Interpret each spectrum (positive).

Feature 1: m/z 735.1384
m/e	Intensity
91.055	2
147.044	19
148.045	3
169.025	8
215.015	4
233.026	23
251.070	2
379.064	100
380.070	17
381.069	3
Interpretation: The ion is C30H32NaO20+. Retention time: 68 s.
Peaks:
- 379.064 C15H16NaO10+
- 233.026 C6H10NaO8+
- 147.044 C9H7O2+

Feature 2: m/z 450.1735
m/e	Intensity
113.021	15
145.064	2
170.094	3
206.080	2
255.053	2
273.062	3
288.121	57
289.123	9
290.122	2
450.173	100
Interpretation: C20H29NNaO9+; most likely C20H29NO9 as [M+Na]+. No structure assigned. Retention time: 176 s.
Peaks:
- 450.173 C20H29NNaO9+ precursor
- 288.121 C14H19NNaO4+ loss of C6H10O5
- 170.094 C10H13NNa+
- 113.021 C3H6NaO3+

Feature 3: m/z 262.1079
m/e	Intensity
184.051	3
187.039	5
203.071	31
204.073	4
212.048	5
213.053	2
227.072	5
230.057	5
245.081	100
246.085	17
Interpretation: The ion is C14H16NO4+. Retention time: 231 s.
Peaks:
- 245.081 C14H13O4+ loss of NH3
- 203.071 C12H11O3+ loss of C2H5NO
- 187.039 C11H7O3+ loss of C3H9NO

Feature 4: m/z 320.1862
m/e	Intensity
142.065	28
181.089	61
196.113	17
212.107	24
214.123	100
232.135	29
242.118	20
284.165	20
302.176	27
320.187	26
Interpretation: C18H26NO4+; most likely C18H25NO4 as [M+H]+. No structure assigned. Likely class: Indoles and derivatives. Retention time: 187 s.
Peaks:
- 320.187 C18H26NO4+ precursor
- 302.176 C18H24NO3+ loss of H2O
- 284.165 C18H22NO2+ loss of 2 H2O
- 242.118 C15H16NO2+ loss of C3H10O2
- 214.123 C14H16NO+ loss of C4H10O3
- 142.065 C10H8N+ loss of C8H18O4

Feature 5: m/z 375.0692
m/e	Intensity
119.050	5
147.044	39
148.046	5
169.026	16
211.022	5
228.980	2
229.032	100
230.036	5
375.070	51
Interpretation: C16H16NaO9+; most likely C16H16O9 as [M+Na]+. No structure assigned. Retention time: 173 s.
Structure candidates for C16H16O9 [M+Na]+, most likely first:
- COC(=O)C(CC(=O)O)C(OC(=O)C=Cc1ccc(O)cc1)C(=O)O (in silico): 0.10
- COC(=O)CC(C(=O)O)C(OC(=O)C=Cc1ccc(O)cc1)C(=O)O: 0.09
- none of these: 0.81
Peaks:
- 375.070 C16H16NaO9+ precursor
- 229.032 C7H10NaO7+ loss of C9H6O2
- 211.022 C7H8NaO6+ loss of C9H8O3
- 169.026 C9H6NaO2+
- 147.044 C9H7O2+
- 119.050 C8H7O+

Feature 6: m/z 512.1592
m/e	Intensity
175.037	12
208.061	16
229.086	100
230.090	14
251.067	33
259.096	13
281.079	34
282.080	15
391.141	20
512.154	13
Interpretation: Unknown. Retention time: 120 s.

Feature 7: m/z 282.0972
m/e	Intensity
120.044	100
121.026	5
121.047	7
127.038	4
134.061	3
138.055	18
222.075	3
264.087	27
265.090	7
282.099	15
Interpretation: The ion is C13H16NO6+. Retention time: 118 s.
Peaks:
- 282.099 C13H16NO6+ precursor
- 264.087 C13H14NO5+ loss of H2O
- 138.055 C7H8NO2+ loss of C6H8O4
- 120.044 C7H6NO+ loss of C6H10O5

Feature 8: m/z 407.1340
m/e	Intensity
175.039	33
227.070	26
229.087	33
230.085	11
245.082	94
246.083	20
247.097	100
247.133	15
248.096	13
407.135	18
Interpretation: The ion is C20H23O9+. Retention time: 144 s.
Peaks:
- 407.135 C20H23O9+ precursor
- 247.133 C15H19O3+ loss of C5H4O6
- 247.097 C14H15O4+ loss of C6H8O5
- 245.082 C14H13O4+ loss of C6H10O5
- 229.087 C14H13O3+ loss of C6H10O6
- 227.070 C14H11O3+ loss of C6H12O6
- 175.039 C10H7O3+

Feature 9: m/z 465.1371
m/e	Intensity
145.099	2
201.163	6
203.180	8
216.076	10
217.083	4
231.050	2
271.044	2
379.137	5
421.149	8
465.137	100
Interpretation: The ion is C20H26NaO11+. Retention time: 204 s.
Peaks:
- 465.137 C20H26NaO11+ precursor
- 421.149 C19H26NaO9+ loss of CO2
- 379.137 C17H24NaO8+ loss of C3H2O3
- 271.044 C9H12NaO8+ loss of C11H14O3
- 231.050 C9H11O7+
- 217.083 C11H14NaO3+
- 216.076 C11H13NaO3+•
- 203.180 C15H23+

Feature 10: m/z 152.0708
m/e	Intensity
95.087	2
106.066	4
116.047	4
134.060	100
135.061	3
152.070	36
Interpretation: C8H10NO2+; most likely C8H9NO2 as [M+H]+. No structure assigned. Retention time: 129 s.
Structure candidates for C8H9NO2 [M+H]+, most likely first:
- N-Methylanthranilic Acid, CNc1ccccc1C(=O)O: 0.40
- 1,3-dihydroindole-2,2-diol, OC1(O)Cc2ccccc2N1: 0.05
- none of these: 0.55
Peaks:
- 152.070 C8H10NO2+ precursor
- 134.060 C8H8NO+ loss of H2O
- 106.066 C7H8N+ loss of CH2O2

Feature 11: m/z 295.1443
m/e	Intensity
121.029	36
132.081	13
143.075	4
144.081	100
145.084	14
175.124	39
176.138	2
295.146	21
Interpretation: C18H19N2O2+; most likely C18H18N2O2 as [M+H]+. No structure assigned. Retention time: 234 s.
Structure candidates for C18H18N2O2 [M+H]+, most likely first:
- CN(CCc1c[nH]c2ccccc12)C(=O)c1ccccc1O (in silico): 0.16
- none of these: 0.84
Peaks:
- 295.146 C18H19N2O2+ precursor
- 175.124 C11H15N2+ loss of C7H4O2
- 144.081 C10H10N+ loss of C8H9NO2
- 132.081 C9H10N+ loss of C9H9NO2
- 121.029 C7H5O2+ loss of C11H14N2

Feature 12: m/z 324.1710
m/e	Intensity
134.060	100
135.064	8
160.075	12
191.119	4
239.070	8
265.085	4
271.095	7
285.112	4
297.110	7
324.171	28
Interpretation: C19H22N3O2+; most likely C19H21N3O2 as [M+H]+. No structure assigned. Retention time: 211 s.
Structure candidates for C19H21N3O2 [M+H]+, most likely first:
- CNc1ccccc1C(=O)N1CC2CC(C1)c1cccc(=O)n1C2 (in silico): 0.14
- none of these: 0.86
Peaks:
- 324.171 C19H22N3O2+ precursor
- 191.119 C11H15N2O+ loss of C8H7NO
- 134.060 C8H8NO+ loss of C11H14N2O

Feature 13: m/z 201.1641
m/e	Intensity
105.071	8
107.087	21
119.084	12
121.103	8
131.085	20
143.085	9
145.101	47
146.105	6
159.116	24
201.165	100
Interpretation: The ion is C15H21+. Retention time: 166 s.
Peaks:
- 201.165 C15H21+ precursor
- 159.116 C12H15+ loss of C3H6
- 145.101 C11H13+ loss of C4H8
- 143.085 C11H11+ loss of C4H10
- 131.085 C10H11+ loss of C5H10
- 105.071 C8H9+ loss of C7H12

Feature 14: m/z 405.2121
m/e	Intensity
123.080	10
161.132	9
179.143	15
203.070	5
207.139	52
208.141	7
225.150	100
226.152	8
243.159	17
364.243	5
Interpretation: C19H33O9+; most likely C19H32O9 as [M+H]+. No structure assigned. Retention time: 135 s.
Peaks:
- 243.159 C13H23O4+ loss of C6H10O5
- 225.150 C13H21O3+ loss of C6H12O6
- 207.139 C13H19O2+ loss of C6H14O7
- 203.070 C12H11O3+
- 179.143 C12H19O+
- 161.132 C12H17+
- 123.080 C8H11O+

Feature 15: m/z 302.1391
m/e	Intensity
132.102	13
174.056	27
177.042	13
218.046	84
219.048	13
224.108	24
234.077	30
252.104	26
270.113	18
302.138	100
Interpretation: C17H20NO4+; most likely C17H19NO4 as [M+H]+. No structure assigned. Retention time: 195 s.
Peaks:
- 302.138 C17H20NO4+ precursor
- 270.113 C16H16NO3+ loss of CH4O
- 234.077 C12H12NO4+ loss of C5H8
- 224.108 C15H14NO+ loss of C2H6O3
- 218.046 C11H8NO4+ loss of C6H12
- 177.042 C9H7NO3+•
- 174.056 C10H8NO2+ loss of C7H12O2
- 132.102 C6H14NO2+ loss of C11H6O2

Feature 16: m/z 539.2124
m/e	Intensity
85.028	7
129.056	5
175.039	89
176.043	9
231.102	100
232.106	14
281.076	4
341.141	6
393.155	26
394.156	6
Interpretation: C26H35O12+; most likely C26H34O12 as [M+H]+. No structure assigned. Likely class: Coumarins and derivatives. Retention time: 172 s.
Structure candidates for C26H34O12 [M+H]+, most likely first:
- CC(C)=CCc1c(OC2OC(COC3OC(C)C(O)C(O)C3O)C(O)C(O)C2O)ccc2ccc(=O)oc12 (in silico): 0.18
- none of these: 0.82
Peaks:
- 393.155 C20H25O8+ loss of C6H10O4
- 231.102 C14H15O3+
- 175.039 C10H7O3+
- 85.028 C4H5O2+

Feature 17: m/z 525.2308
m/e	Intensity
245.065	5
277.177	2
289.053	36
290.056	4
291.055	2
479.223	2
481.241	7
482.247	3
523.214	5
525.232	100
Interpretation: C24H38NaO11+; most likely C24H38O11 as [M+Na]+. No structure assigned. Retention time: 164 s.
Peaks:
- 525.232 C24H38NaO11+ precursor
- 481.241 C23H38NaO9+ loss of CO2
- 289.053 C9H14NaO9+
- 277.177 C15H26NaO3+

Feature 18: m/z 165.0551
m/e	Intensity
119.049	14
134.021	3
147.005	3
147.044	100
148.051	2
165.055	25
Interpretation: The ion is C9H9O3+. Likely class: Cinnamic acids and derivatives. Retention time: 174 s.
Peaks:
- 165.055 C9H9O3+ precursor
- 147.044 C9H7O2+ loss of H2O
- 119.049 C8H7O+ loss of CH2O2

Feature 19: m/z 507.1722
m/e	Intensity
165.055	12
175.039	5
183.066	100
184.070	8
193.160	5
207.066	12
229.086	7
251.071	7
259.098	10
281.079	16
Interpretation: C21H31O14+; most likely C21H30O14 as [M+H]+. No structure assigned. Likely class: Organooxygen compounds. Retention time: 121 s.
Peaks:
- 251.071 C16H11O3+
- 229.086 C14H13O3+
- 207.066 C11H11O4+
- 193.160 C13H21O+
- 183.066 C9H11O4+
- 175.039 C10H7O3+
- 165.055 C9H9O3+

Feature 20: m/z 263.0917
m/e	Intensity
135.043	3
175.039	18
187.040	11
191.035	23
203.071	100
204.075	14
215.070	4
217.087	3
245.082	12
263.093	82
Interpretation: The ion is C14H15O5+. Likely class: Coumarins and derivatives. Retention time: 160 s.
Peaks:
- 263.093 C14H15O5+ precursor
- 215.070 C13H11O3+ loss of CH4O2
- 203.071 C12H11O3+ loss of C2H4O2
- 191.035 C10H7O4+ loss of C4H8O
- 187.040 C11H7O3+ loss of C3H8O2
- 175.039 C10H7O3+ loss of C4H8O2

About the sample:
Source: Citrus sinensis
Mass spectrometer: maXis 4G
Preparation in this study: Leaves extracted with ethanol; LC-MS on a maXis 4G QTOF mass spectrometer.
Material: leaf
Extract: ethanol
Method: maXis 4G LC-MS
Project: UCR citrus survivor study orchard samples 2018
